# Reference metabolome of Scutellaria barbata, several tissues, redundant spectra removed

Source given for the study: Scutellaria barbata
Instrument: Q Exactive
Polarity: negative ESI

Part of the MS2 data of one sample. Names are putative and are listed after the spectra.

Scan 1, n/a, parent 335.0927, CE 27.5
strong (>30%): 117.0348 [C8H5O-] 215.0714 [C13H11O3-] 335.0928 [precursor]
medium (5-30%): 185.0246 197.0610 [C13H9O2-] 317.0833 [C20H13O4-]
weak (<5%): 65.0033 118.0382 119.0507 145.0295 158.0374 159.0453 [C10H7O2-] 171.0451 186.0313 200.0486 216.0751 222.0684 249.0562 263.1082 291.1031 305.0463 306.0535
Scan 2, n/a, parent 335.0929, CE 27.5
strong (>30%): 117.0348 [C8H5O-] 335.0930 [precursor]
medium (5-30%): 215.0717 [C13H11O3-] 291.0668 [C18H11O4-] 307.0978 [C19H15O4-]
weak (<5%): 93.0349 118.0383 119.0507 145.0661 149.0612 173.0610 185.0249 189.0561 197.0611 217.0506 263.1080 280.0377 289.0868 291.1021 292.0739 308.1007 317.0811
Scan 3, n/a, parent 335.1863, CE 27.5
strong (>30%): 291.1969 [C18H27O3-] 335.1867 [precursor]
medium (5-30%): 117.0348 [C8H5O-] 191.1446 [C13H19O-] 245.1915 [C17H25O-] 292.2004
weak (<5%): 59.0139 [C2H3O2-] 69.0490 71.0502 109.0659 133.0297 135.0819 137.0974 149.0973 175.1129 189.1287 229.1602 231.1756 246.1954 273.1861 289.1812 291.1063
Scan 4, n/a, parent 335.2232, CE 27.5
strong (>30%): 273.2227 [C19H29O-] 335.2231 [precursor]
medium (5-30%): 69.0347 121.1025 205.1599 274.2262 291.2333 [C19H31O2-] 317.2124 [C20H29O3-]
weak (<5%): 57.0344 59.0137 60.9930 71.0501 83.0503 97.0661 147.1178 151.1132 165.1285 187.1503 189.1288 271.2070 [C19H27O-] 275.2017 [C18H27O2-] 291.1982
Scan 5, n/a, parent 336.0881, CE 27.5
strong (>30%): 119.0504 [C8H7O-] 200.0481 [C12H8O3-•] 216.0303 [C11H6NO4-] 336.0876 [precursor]
medium (5-30%): 92.0269 93.0347 [C6H5O-] 94.0299 [C5H4NO-] 104.0507 [C7H6N-] 106.0301 [C6H4NO-] 108.0218 [C6H4O2-•] 128.0507 [C9H6N-] 130.0301 144.0457 [C9H6NO-] 148.0406 [C8H6NO2-] 172.0405 [C10H6NO2-] 183.0449 [C12H7O2-] 241.0872 242.0461 [C13H8NO4-]
weak (<5%): 65.0034 [C4HO-] 120.0217 187.0404 [C11H7O3-] 217.0335
Scan 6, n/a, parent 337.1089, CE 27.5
strong (>30%): 119.0504 [C8H7O-]
medium (5-30%): 173.0610 [C11H9O2-] 337.1085 [precursor]
weak (<5%): 96.9603 117.0348 [C8H5O-] 117.0711 120.0538 145.0299 [C9H5O2-] 145.0657 [C10H9O-] 158.0374 161.0248 187.0405 [C11H7O3-] 189.0558 191.0716 [C11H11O3-] 217.0509 [C12H9O4-] 319.0977
Scan 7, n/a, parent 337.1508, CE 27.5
strong (>30%): 59.0138 [C2H3O2-] 71.0139 [C3H3O2-] 89.0245 [C3H5O3-] 337.1507 [precursor]
medium (5-30%): 85.0296 [C4H5O2-] 101.0245 [C4H5O3-] 113.0246 [C5H5O3-] 119.0351 [C4H7O4-]
weak (<5%): 55.0188 58.0060 60.0172 70.0357 73.0295 83.0142 87.0089 95.0139 131.0358 143.0350 149.0458 161.0459 175.0978 179.0567
Scan 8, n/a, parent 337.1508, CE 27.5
strong (>30%): 59.0139 [C2H3O2-]
weak (<5%): 60.0169 71.0139 261.0788 298.6893 337.1501 [precursor]
Scan 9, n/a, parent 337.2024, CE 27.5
strong (>30%): 137.0974 [C9H13O-] 171.1029 [C9H15O3-]
medium (5-30%): 69.0346 [C4H5O-] 96.9603 119.0506 [C8H7O-] 119.0868 [C9H11-] 125.0976 [C8H13O-] 201.1137 [C10H17O4-] 273.1861 [C18H25O2-] 291.1974 [C18H27O3-] 309.2078 [C18H29O4-]
weak (<5%): 78.9592 107.0867 117.0344 121.0292 135.0818 138.1007 165.0923 172.1063 309.1134 310.2096 337.2055 [precursor]
Scan 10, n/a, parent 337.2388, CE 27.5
strong (>30%): 337.2383 [precursor]
medium (5-30%): 171.1025 [C9H15O3-] 251.1648 [C15H23O3-] 319.2271 [C20H31O3-]
weak (<5%): 85.0659 [C5H9O-] 119.0503 [C8H7O-] 197.0273 198.0339 302.8647
Scan 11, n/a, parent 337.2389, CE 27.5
strong (>30%): 137.0973 [C9H13O-] 199.1342 [C11H19O3-] 337.2390 [precursor]
medium (5-30%): 69.0346 [C4H5O-] 96.9603 107.0869 [C8H11-] 119.0506 [C8H7O-] 119.0869 [C9H11-] 135.0820 [C9H11O-] 200.1378 229.1445 [C12H21O4-] 301.2176 [C20H29O2-] 319.2288 [C20H31O3-]
weak (<5%): 52.0689 59.0139 83.0501 108.0581 115.0228 138.1010 239.1639 320.2303
Scan 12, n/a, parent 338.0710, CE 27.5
strong (>30%): 123.0277 [C7H7S-] 196.0254 [C8H6NO5-]
medium (5-30%): 82.0299 [C4H4NO-] 98.0249 [C4H4NO2-] 108.0458 [C6H6NO-] 124.0404 [C6H6NO2-] 126.0564 [C6H8NO2-] 152.0356 [C7H6NO3-] 168.0307 [C7H6NO4-] 170.0464 [C7H8NO4-]
weak (<5%): 71.0502 80.0506 83.0141 [C4H3O2-] 96.0458 [C5H6NO-] 98.0613 119.0501 [C8H7O-] 124.0309 197.0283 214.0365 [C8H8NO6-] 292.0664 320.0585 338.0712 [precursor]
Scan 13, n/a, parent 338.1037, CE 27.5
strong (>30%): 338.1036 [precursor]
medium (5-30%): 65.0033 [C4HO-] 84.0455 [C4H6NO-] 166.0511 [C8H8NO3-] 190.0512 [C10H8NO3-] 234.0410 [C11H8NO5-] 296.0933 [C17H14NO4-]
weak (<5%): 96.0455 [C5H6NO-] 110.0010 122.0615 [C7H8NO-] 124.0408 [C6H6NO2-] 146.0614 [C9H8NO-] 148.0405 [C8H6NO2-] 165.9914 169.0660 [C12H9O-] 171.0453 [C11H7O2-] 209.0610 [C14H9O2-] 228.1034 252.1029 [C16H14NO2-] 253.0514 [C15H9O4-] 270.0536 [C15H10O5-•] 294.1140 [C18H16NO3-]
Scan 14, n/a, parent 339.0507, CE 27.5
strong (>30%): 119.0139 163.0039 267.0664 [C16H11O4-] 295.0615 [C17H11O5-] 339.0510 [precursor]
medium (5-30%): 75.0241 91.0190 93.0347 [C6H5O-] 95.0139 [C5H3O2-] 123.0088 135.0090 135.0456 190.9988 195.0815 217.0146 223.0769 [C15H11O2-] 225.0561 [C14H9O3-] 253.0513 [C15H9O4-] 253.0874 268.0705 296.0674 296.0904
Scan 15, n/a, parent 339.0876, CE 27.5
strong (>30%): 109.0296 [C6H5O2-] 167.0350 [C8H7O4-] 339.0875 [precursor]
medium (5-30%): 79.0190 [C5H3O-] 81.0347 [C5H5O-] 207.0816 [C15H11O-] 235.0761 [C16H11O2-] 263.0717 [C17H11O3-]
weak (<5%): 63.0240 65.0032 68.9981 99.0089 107.0139 135.0090 168.0387 171.0451 207.0300 235.0253 [C11H7O6-] 253.0867 267.1027 295.0980 [C18H15O4-] 321.0773
Scan 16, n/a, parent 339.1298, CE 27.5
strong (>30%): 59.0138 [C2H3O2-] 71.0139 [C3H3O2-] 101.0245 [C4H5O3-] 207.0875 [C8H15O6-] 339.1299 [precursor]
medium (5-30%): 55.0188 [C3H3O-] 73.0295 [C3H5O2-] 78.9591 83.0140 [C4H3O2-] 85.0295 [C4H5O2-] 89.0246 [C3H5O3-] 99.0088 [C4H3O3-] 113.0246 [C5H5O3-] 131.0351 [C5H7O4-] 161.0457 [C6H9O5-] 178.0737
weak (<5%): 57.0344 61.9883 97.0296 111.0090 133.0154 208.0915
Scan 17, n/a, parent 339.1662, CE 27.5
strong (>30%): 59.0138 [C2H3O2-]
medium (5-30%): 279.1454 [C12H23O7-]
weak (<5%): 71.0139 73.0297 78.9590 85.0295 101.0245 113.0243 139.0170 161.0457 [C6H9O5-] 181.0638
Scan 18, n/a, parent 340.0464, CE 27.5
strong (>30%): 133.0297 [C8H5O2-] 251.0351 340.0464 [precursor]
medium (5-30%): 114.0562 116.0720 195.0453 [C13H7O2-] 201.0193 223.0401 269.0460 [C15H9O5-] 279.0302 295.0247 312.0513 [C16H10NO6-] 323.0193
weak (<5%): 91.0191 118.9811 135.0087 207.0454 211.0401 [C13H7O3-] 222.0322 239.0353 250.0272 322.0358
Scan 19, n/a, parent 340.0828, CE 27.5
strong (>30%): 177.0195 [C9H5O4-] 265.0872 [C17H13O3-] 267.0666 [C16H11O4-] 268.0742 [C16H12O4-•] 291.0667 297.0772 [C17H13O5-] 309.0772
medium (5-30%): 105.0347 [C7H5O-] 121.0297 [C7H5O2-] 133.0297 [C8H5O2-] 149.0246 [C8H5O3-] 163.0038 218.9937 237.0922 [C16H13O2-] 253.0872 [C16H13O3-] 263.0726 [C17H11O3-] 281.0820 [C17H13O4-] 295.0612 [C17H11O5-] 312.0884 [C17H14NO5-] 323.0558 [C18H11O6-] 323.0929 340.0841 [precursor]
Scan 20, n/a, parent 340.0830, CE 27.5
strong (>30%): 270.0771 [C15H12NO4-] 340.0827 [precursor]
medium (5-30%): 65.9985 [C3NO-] 98.0249 [C4H4NO2-] 126.0199 [C5H4NO3-] 140.0356 [C6H6NO3-] 168.0301 [C7H6NO4-] 242.0823 [C14H12NO3-] 280.0648 312.0886 [C17H14NO5-]
weak (<5%): 65.0032 [C4HO-] 119.0502 [C8H7O-] 135.0328 151.0278 175.9996 192.0306 [C9H6NO4-] 226.0877 [C14H12NO2-] 228.0658 236.0195 [C10H6NO6-] 255.0303 271.0815 296.0936 [C17H14NO4-]

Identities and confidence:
1 (335.0927): Likely formula C20H16O5 ([M-H]-, ion C20H15O5-).
2 (335.0929): Likely formula C20H16O5 ([M-H]-, ion C20H15O5-).
Ranked candidates for C20H16O5 [M-H]-: 0.16 atalantoflavone, CC1(C)C=Cc2c(cc(O)c3c(=O)cc(-c4ccc(O)cc4)oc23)O1 | 0.14 Carpachromene, CC1(C)C=Cc2c(cc3oc(-c4ccc(O)cc4)cc(=O)c3c2O)O1 | 0.10 CC1(C)C=Cc2c(O)cc3oc(-c4ccc(O)cc4)cc(=O)c3c2O1 | 0.08 Ciliatin A, C=C(C)C1Cc2c(cc3oc(-c4ccc(O)cc4)cc(=O)c3c2O)O1 | 0.52 something else
3 (335.1863): Likely formula C19H28O5 ([M-H]-, ion C19H27O5-).
Ranked candidates for C19H28O5 [M-H]-: 0.20 2,3-Seco-5-androstan-17-one-2,3-dicarboxylic acid, CC12CCC3C(CCC(CC(=O)O)C3(C)CC(=O)O)C1CCC2=O | 0.10 CC1CC2(C)C(CCC3C(C(=O)O)C(C)(C(=O)O)CCC32)CC1=O | 0.04 CC1CCC2(C)C(C)C(=O)CC2C1(C)CC(O)C1=CC(=O)OC1O | 0.66 something else
4 (335.2232): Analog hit: 5-hydroxyviscida-3,14-dien-16-oic acid | CC(=CCCC(C)C1CCC(C)C12CC=C(C)C(O)C2)C(=O)O | [M-H]- | delta +15.9949 | +O. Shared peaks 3, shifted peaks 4. Likely C20H32O4, observed as [M-H]-. The link is tentative.
5 (336.0881): Likely formula C19H15NO5 ([M-H]-, ion C19H14NO5-).
6 (337.1089): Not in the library, but it fragments like Bisdemethoxycurcumin (O=C(C=Cc1ccc(O)cc1)CC(=O)C=Cc1ccc(O)cc1) offset by +30.0106 = +CH2O. 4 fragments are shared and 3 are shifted. So [M-H]- of C20H18O5. Treat the relationship as a lead only.
7 (337.1508): Likely formula C14H26O9 ([M-H]-, ion C14H25O9-).
8 (337.1508): The ion is C14H25O9-.
9 (337.2024): The ion is C19H29O5-.
10 (337.2388): Likely formula C20H34O4 ([M-H]-, ion C20H33O4-).
Ranked candidates for C20H34O4 [M-H]-: 0.17 8-[2-(3-hydroxyhept-1-enyl)-5-oxocyclopentyl]octanoic acid, CCCCC(O)C=CC1CCC(=O)C1CCCCCCCC(=O)O | 0.15 CCCCC(O)CC=CC1CCC(=O)C1CCCCCCC(=O)O | 0.68 something else
11 (337.2389): The ion is C20H33O4-.
12 (338.0710): Best ion formula, uncertain: C15H16NO6S-.
13 (338.1037): Likely formula C19H17NO5 ([M-H]-, ion C19H16NO5-).
14 (339.0507): Likely formula C18H12O7 ([M-H]-, ion C18H11O7-).
15 (339.0876): Likely formula C19H16O6 ([M-H]-, ion C19H15O6-).
16 (339.1298): The ion is C13H23O10-.
17 (339.1662): The ion is C14H27O9-.
18 (340.0464): Likely formula C17H11NO7 ([M-H]-, ion C17H10NO7-).
19 (340.0828): Likely formula C18H15NO6 ([M-H]-, ion C18H14NO6-).
20 (340.0830): Best ion formula, uncertain: C18H14NO6-.
